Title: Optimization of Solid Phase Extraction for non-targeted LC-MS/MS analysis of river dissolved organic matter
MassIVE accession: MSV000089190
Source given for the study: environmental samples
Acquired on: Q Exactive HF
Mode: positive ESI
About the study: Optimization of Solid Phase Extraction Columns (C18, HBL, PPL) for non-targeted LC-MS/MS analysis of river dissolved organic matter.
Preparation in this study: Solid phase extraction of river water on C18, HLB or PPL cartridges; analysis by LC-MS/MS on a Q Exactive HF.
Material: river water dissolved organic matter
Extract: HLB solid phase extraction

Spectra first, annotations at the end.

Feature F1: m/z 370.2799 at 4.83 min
Dominant, over 50% at m/z 59.0498 [C3H7O+].
Intermediate, 15 to 50% at m/z 103.0757 [C5H11O2+].
Minor, up to 15% at m/z 57.0341 74.0970 103.0393 117.0913 [C6H13O2+] 161.1169 [C8H17O3+] 218.9371.
Feature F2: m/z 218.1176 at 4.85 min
Dominant, over 50% at m/z 86.0606 [C4H8NO+] 91.0547 [C7H7+] 105.0702 [C8H9+].
Intermediate, 15 to 50% at m/z 133.0648 [C9H9O+ (loss of C4H7NO)] 218.1171 [C13H16NO2+ (precursor)].
Minor, up to 15% at m/z 98.0607 [C5H8NO+] 200.1066.
Feature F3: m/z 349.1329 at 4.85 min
Dominant, over 50% at m/z 264.0799 [C12H14N3O2S+ (piece *NS(=O)(=O)c1cnccc1Nc1cccc(C)c1)].
Minor, up to 15% at m/z 125.0168 [C5H5N2S+] 183.0918 219.0589 [C11H11N2OS+] 230.0510 247.0536 [C12H11N2O2S+ (piece *S(=O)(=O)c1cnccc1Nc1cccc(C)c1)] 290.0591 [C13H12N3O3S+ (piece *C(=O)NS(=O)(=O)c1cnccc1Nc1cccc(C)c1)].
Feature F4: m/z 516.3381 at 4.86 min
Dominant, over 50% at m/z 87.0446 [C4H7O2+] 89.0602 [C4H9O2+].
Intermediate, 15 to 50% at m/z 74.0972 85.0653 [C5H9O+] 129.0910 [C7H13O2+] 133.0863 [C6H13O3+] 218.7896.
Minor, up to 15% at m/z 59.0497 [C3H7O+] 73.0654 [C4H9O+] 97.0661 131.0706 [C6H11O3+] 157.1805 173.1172 [C9H17O3+] 177.1133 [C8H17O4+] 203.0240 303.3349.
Feature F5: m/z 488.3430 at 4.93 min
Dominant, over 50% at m/z 89.0601 [C4H9O2+] 133.0860 [C6H13O3+].
Intermediate, 15 to 50% at m/z 74.0969.
Minor, up to 15% at m/z 59.0497 [C3H7O+] 87.0444 [C4H7O2+] 165.0894 177.1123 [C8H17O4+] 255.1405.
Feature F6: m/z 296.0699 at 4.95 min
Dominant, over 50% at m/z 134.0601 [C8H8NO+ (piece *c1ccc(NC(C)=O)cc1)] 198.0218 [C8H8NO3S+ (piece *S(=O)(=O)c1ccc(NC(C)=O)cc1)] 296.0683 [C12H14N3O4S+ (precursor)].
Intermediate, 15 to 50% at m/z 65.0389 [C5H5+] 93.0334 [C6H5O+] 93.0574 [C6H7N+•] 108.0447 [C6H6NO+] 136.0756 [C8H10NO+ (piece *c1ccc(NC(C)=O)cc1)] 146.0711 [C8H8N3+] 160.0865 [C9H10N3+] 162.0658 [C8H8N3O+] 188.0818 [C10H10N3O+] 190.0965 194.0380 [C8H8N3OS+].
Minor, up to 15% at m/z 59.0498 92.0502 [C6H6N+] 94.0652 [C6H8N+] 99.0555 [C4H7N2O+ (piece *Nc1cc(C)on1)] 135.0677 147.0792 150.0542 [C8H8NO2+] 152.0704 [C8H10NO2+] 156.0107 [C6H6NO2S+] 174.0215 [C6H8NO3S+] 189.0887 232.1423 236.0478 250.1433.
Feature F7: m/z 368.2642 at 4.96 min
Dominant, over 50% at m/z 59.0498 [C3H7O+] 103.0757 [C5H11O2+].
Intermediate, 15 to 50% at m/z 115.0756 [C6H11O2+].
Minor, up to 15% at m/z 57.0342 74.0971 92.0499 97.0650 [C6H9O+] 101.0602 [C5H9O2+] 122.0600 152.0705 [C8H10NO2+] 161.1174 [C8H17O3+] 184.0425.
Feature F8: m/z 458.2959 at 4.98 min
Dominant, over 50% at m/z 103.0394 [C4H7O3+].
Intermediate, 15 to 50% at m/z 74.0970.
Minor, up to 15% at m/z 59.0499 [C3H7O+] 63.0293 87.0446 [C4H7O2+] 89.0600 [C4H9O2+] 117.0535 147.0645 177.0291 191.0923 218.2087 218.2352 303.3375 388.3669.
Feature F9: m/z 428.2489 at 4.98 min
Dominant, over 50% at m/z 59.0498 [C3H7O+] 117.0548 [C5H9O3+].
Intermediate, 15 to 50% at m/z 74.0970 103.0395 [C4H7O3+].
Minor, up to 15% at m/z 73.0294 [C3H5O2+] 89.0604 [C4H9O2+] 89.9173 99.0445 [C5H7O2+] 113.0599 [C6H9O2+] 117.0913 161.0808 [C7H13O4+] 219.2474 347.1508 393.1534.
Feature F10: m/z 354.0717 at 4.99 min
Dominant, over 50% at m/z 110.0603 [C6H8NO+] 126.0551 [C6H8NO2+ (piece *c1[nH]ccc(=O)c1OC)] 138.0549 [C7H8NO2+ (piece *Cc1[nH]ccc(=O)c1OC)] 170.0269 [C7H8NO2S+ (piece *SCc1[nH]ccc(=O)c1OC)] 354.0716 [C15H14F2N3O3S+ (precursor)].
Intermediate, 15 to 50% at m/z 185.0520.
Minor, up to 15% at m/z 108.0447 136.0505 139.0626 156.0655 306.0684 [C14H10F2N3O3+ (loss of CH4S)] 320.0837 [C15H12F2N3O3+ (loss of H2S)] 321.0916 [C15H13F2N3O3+•].
Feature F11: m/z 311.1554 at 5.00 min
Dominant, over 50% at m/z 109.0451 [C7H6F+ fluorobenzyl].
Intermediate, 15 to 50% at m/z 234.0714 [C16H9FN+ (loss of C3H11NO)] 262.1026 [C18H13FN+ (loss of CH7NO)] 293.1456 [C19H18FN2+ (loss of H2O)] 311.1559 [C19H20FN2O+ (precursor)].
Minor, up to 15% at m/z 69.0705 81.0704 93.0701 [C7H9+] 116.0498 121.0651 123.0806 125.0597 127.0755 135.0801 [C9H11O+] 139.0753 149.0596 166.0656 201.1288 205.1218 219.1385 221.0634 227.0739 233.1169 242.0963 247.0782 247.1337 275.1267.
Feature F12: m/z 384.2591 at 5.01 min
Dominant, over 50% at m/z 59.0498 [C3H7O+] 74.0970 117.0549 [C5H9O3+].
Intermediate, 15 to 50% at m/z 131.0702 [C6H11O3+].
Minor, up to 15% at m/z 57.0340 57.0705 [C4H9+] 100.0758 101.0592 [C5H9O2+] 103.0759 [C5H11O2+] 107.0857 [C8H11+] 114.0370 117.0910 [C6H13O2+] 127.0752 [C7H11O2+] 145.0851 [C7H13O3+] 220.9607 233.1167 267.1373 285.1116 303.1585 331.1549 349.1251 349.1661 366.3309 367.1368.

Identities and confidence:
F1 (370.2799): Ion C17H40NO7+, likely [M+NH4]+ of C17H36O7; structure open. Likely class: Organooxygen compounds.
Structure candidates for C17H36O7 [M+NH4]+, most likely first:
CC(O)COC(C)COC(C)COC(C)COC(C)COCCO (in silico), p=0.10
CC(CO)OCC(C)OCC(C)OCC(C)OCC(C)OCCO (in silico), p=0.03
none of these, p=0.87
F2 (218.1176): Ion C13H16NO2+, likely [M+H]+ of C13H15NO2; structure open.
Structure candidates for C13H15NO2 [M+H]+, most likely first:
1-(3-phenylpropanoyl)pyrrolidin-2-one, O=C1CCCN1C(=O)CCc1ccccc1, p=0.12
none of these, p=0.88
F3 (349.1329): C16H20N4O3S, seen as [M+H]+. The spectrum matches Torasemide, Cc1cccc(Nc2ccncc2S(=O)(=O)NC(=O)NC(C)C)c1 (MSI level 2). Compound class: Pyridines and derivatives.
F4 (516.3381): Composition C23H50NO11+; not identified further. Likely class: Organooxygen compounds.
F5 (488.3430): Composition C22H50NO10+; not identified further.
F6 (296.0699): [M+H]+, C12H13N3O4S, C(C)(=O)Nc1ccc(S(=O)(=O)Nc2cc(C)on2)cc1, Acetyl-sulfamethoxazole [level 2]
F7 (368.2642): Ion C17H38NO7+, likely [M+NH4]+ of C17H34O7; structure open.
F8 (458.2959): Composition C20H44NO10+; not identified further.
F9 (428.2489): Composition C18H38NO10+; not identified further.
F10 (354.0717): [M+H]+ of 4'-O-Demethyl pantoprazole sulfide (C15H13F2N3O3S); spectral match. COc1c(CSc2nc3ccc(OC(F)F)cc3[nH]2)[nH]ccc1=O
F11 (311.1554): [M+H]+ of C19H19FN2O: N-desmethyl-citalopram, CNCCCC1(c2ccc(F)cc2)OCc2cc(C#N)ccc21. Likely class: Benzene and substituted derivatives.
Structure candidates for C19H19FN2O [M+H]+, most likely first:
N-desmethyl-citalopram, CNCCCC1(c2ccc(F)cc2)OCc2cc(C#N)ccc21, p=0.91
none of these, p=0.09
F12 (384.2591): Composition C17H38NO8+; not identified further.
